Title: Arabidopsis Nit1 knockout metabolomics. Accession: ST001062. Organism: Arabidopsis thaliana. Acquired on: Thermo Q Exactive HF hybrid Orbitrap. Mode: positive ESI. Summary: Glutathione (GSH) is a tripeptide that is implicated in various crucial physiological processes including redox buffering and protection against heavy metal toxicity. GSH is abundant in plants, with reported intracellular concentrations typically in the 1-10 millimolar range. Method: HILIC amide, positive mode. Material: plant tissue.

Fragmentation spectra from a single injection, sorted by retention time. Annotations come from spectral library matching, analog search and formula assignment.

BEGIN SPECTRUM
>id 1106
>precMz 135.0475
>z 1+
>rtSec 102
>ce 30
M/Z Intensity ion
62.990 24 CH3OS+ (C4H8O lost)
73.065 30 C4H9O+ (CH2OS lost)
75.027 15 C3H7S+ (C2H4O2 lost)
79.054 26
85.065 73 C5H9O+ (H2OS lost)
99.026 14 C5H7S+ (2 H2O lost)
117.037 92 C5H9OS+ (H2O lost)
135.046 100 C5H11O2S+ precursor
END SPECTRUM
Tentative composition C5H11O2S+.

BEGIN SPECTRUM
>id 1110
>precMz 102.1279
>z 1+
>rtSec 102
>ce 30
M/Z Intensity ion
56.050 2
58.065 8 C3H8N+ (C3H8 lost)
59.990 3
60.045 4
72.081 3 C4H10N+ (C2H6 lost)
74.060 1
74.097 17 C4H12N+ (C2H4 lost)
102.128 100 C6H16N+ precursor
END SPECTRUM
Ion C6H16N+, likely [M+H]+ of C6H15N; structure open. Class: Organonitrogen compounds.
Ranked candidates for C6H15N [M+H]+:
Triethylamine, CCN(CC)CC, p=0.44
none of these, p=0.56

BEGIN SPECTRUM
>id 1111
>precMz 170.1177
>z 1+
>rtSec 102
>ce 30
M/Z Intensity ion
55.055 31 C4H7+ (C5H9NO2 lost)
79.054 27 C6H7+ (C3H9NO2 lost)
83.086 62 C6H11+ (C3H5NO2 lost)
97.101 100 C7H13+ (C2H3NO2 lost)
107.086 81 C8H11+ (CH5NO2 lost)
124.112 40 C8H14N+ (CH2O2 lost)
125.096 94 C8H13O+ (CH3NO lost)
135.081 42 C9H11O+ (H2O + NH3 lost)
142.123 44 C8H16NO+ (CO lost)
170.118 85 C9H16NO2+ precursor
END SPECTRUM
Ion formula C9H16NO2+; adduct and structure open.

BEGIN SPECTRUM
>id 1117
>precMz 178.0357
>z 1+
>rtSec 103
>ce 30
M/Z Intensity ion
55.055 13 C4H7+ (C2H5NOS2 lost)
71.990 13 C2H2NS+ (C4H10OS lost)
114.037 100 C5H8NS+ (*CCCCN=C=S)
119.053 13 C5H11OS+ (*CCCCS(C)=O)
END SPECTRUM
C6H11NOS2, seen as [M+H]+. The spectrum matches sulforaphane, CS(=O)CCCCN=C=S (MSI level 2). Class: Organosulfur compounds > Sulfoxides.

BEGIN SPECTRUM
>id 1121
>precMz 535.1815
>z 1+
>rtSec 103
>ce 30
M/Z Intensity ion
145.028 13 C9H5O2+
177.055 100 C10H9O3+
201.055 6 C12H9O3+
325.107 5 C19H17O5+
339.108 9 C16H19O8+ (C10H12O4 lost)
355.118 4 C20H19O6+ (C6H12O6 lost)
487.159 5 C25H27O10+ (CH4O2 lost)
535.185 5 C26H31O12+ precursor
END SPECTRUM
Ion formula C26H31O12+; adduct and structure open.

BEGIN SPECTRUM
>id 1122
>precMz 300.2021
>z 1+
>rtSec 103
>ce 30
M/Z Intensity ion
89.060 100 C4H9O2+ (*CCOCCO)
133.086 56 C6H13O3+ (*CCOCCOCCO)
177.112 18
283.176 65 C12H27O7+ (NH3 lost)
END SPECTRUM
[M+NH4]+ of C12H26O7: Hexaethylene glycol, OCCOCCOCCOCCOCCOCCO. Class: Organooxygen compounds.
Ranked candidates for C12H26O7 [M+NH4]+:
Hexaethylene glycol, OCCOCCOCCOCCOCCOCCO, p=0.94
none of these, p=0.06

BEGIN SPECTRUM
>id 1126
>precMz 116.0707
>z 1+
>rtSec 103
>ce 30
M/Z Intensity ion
55.055 13 C4H7+ (CH3NO2 lost)
59.990 4
70.065 100 C4H8N+ (CH2O2 lost)
71.049 9 C4H7O+ (CH3NO lost)
74.060 8 C3H8NO+ (C2H2O lost)
82.065 9
98.060 15 C5H8NO+ (H2O lost)
116.071 63 C5H10NO2+ precursor
END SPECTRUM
Ion C5H10NO2+, likely [M+H]+ of C5H9NO2; structure open.

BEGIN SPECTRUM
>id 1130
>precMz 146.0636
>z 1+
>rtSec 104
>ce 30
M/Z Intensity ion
55.055 63 C4H7+ (C2H5NOS lost)
61.011 68 C2H5S+ (C4H7NO lost)
65.006 16 CH5OS+ (C5H7N lost)
81.034 14 C5H5O+ (CH7NS lost)
82.065 51 C5H8N+ (CH4OS lost)
87.026 63 C4H7S+ (C2H5NO lost)
98.060 31 C5H8NO+ (CH4S lost)
101.042 62 C5H9S+ (CH3NO lost)
129.037 10 C6H9OS+ (NH3 lost)
146.063 100 C6H12NOS+ precursor
END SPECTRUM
Ion formula C6H12NOS+; adduct and structure open. Class: Sulfoxides.

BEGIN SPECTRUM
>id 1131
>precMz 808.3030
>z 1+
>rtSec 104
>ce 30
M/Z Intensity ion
137.060 6 C8H9O2+
145.029 11 C9H5O2+
175.039 7 C10H7O3+
177.055 100 C10H9O3+
201.055 17 C12H9O3+
325.107 14 C19H17O5+
355.118 15 C20H19O6+
487.160 14 C25H27O10+
517.171 11 C26H29O11+
535.181 20 C26H31O12+
END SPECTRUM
Ion C38H50NO18+, likely [M+NH4]+ of C38H46O18; structure open.

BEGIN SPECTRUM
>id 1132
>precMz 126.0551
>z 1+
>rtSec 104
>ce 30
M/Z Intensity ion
84.045 3 C4H6NO+ (C2H2O lost)
98.060 4 C5H8NO+ (CO lost)
108.045 26 C6H6NO+ (H2O lost)
126.055 100 C6H8NO2+ precursor
END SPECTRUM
Ion C6H8NO2+, likely [M+H]+ of C6H7NO2; structure open.
Ranked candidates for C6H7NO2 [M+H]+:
4-Aminocatechol, Nc1ccc(O)c(O)c1, p=0.18
3-aminobenzene-1,2-diol, Nc1cccc(O)c1O, p=0.03
none of these, p=0.79

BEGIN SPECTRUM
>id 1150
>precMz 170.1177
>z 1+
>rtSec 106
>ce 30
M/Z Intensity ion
55.055 30 C4H7+ (C5H9NO2 lost)
79.054 27 C6H7+ (C3H9NO2 lost)
83.086 69 C6H11+ (C3H5NO2 lost)
97.101 100 C7H13+ (C2H3NO2 lost)
107.086 82 C8H11+ (CH5NO2 lost)
124.112 42 C8H14N+ (CH2O2 lost)
125.096 98 C8H13O+ (CH3NO lost)
135.080 42 C9H11O+ (H2O + NH3 lost)
142.123 40 C8H16NO+ (CO lost)
170.118 82 C9H16NO2+ precursor
END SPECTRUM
Ion formula C9H16NO2+; adduct and structure open.

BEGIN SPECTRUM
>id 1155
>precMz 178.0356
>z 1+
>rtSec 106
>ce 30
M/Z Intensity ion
55.055 13 C4H7+ (C2H5NOS2 lost)
71.990 14 C2H2NS+ (C4H10OS lost)
114.037 100 C5H8NS+ (*CCCCN=C=S)
119.053 13 C5H11OS+ (*CCCCS(C)=O)
END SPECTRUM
sulforaphane, C6H11NOS2, [M+H]+, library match (level 2). SMILES CS(=O)CCCCN=C=S. Belongs to Organosulfur compounds > Sulfoxides.
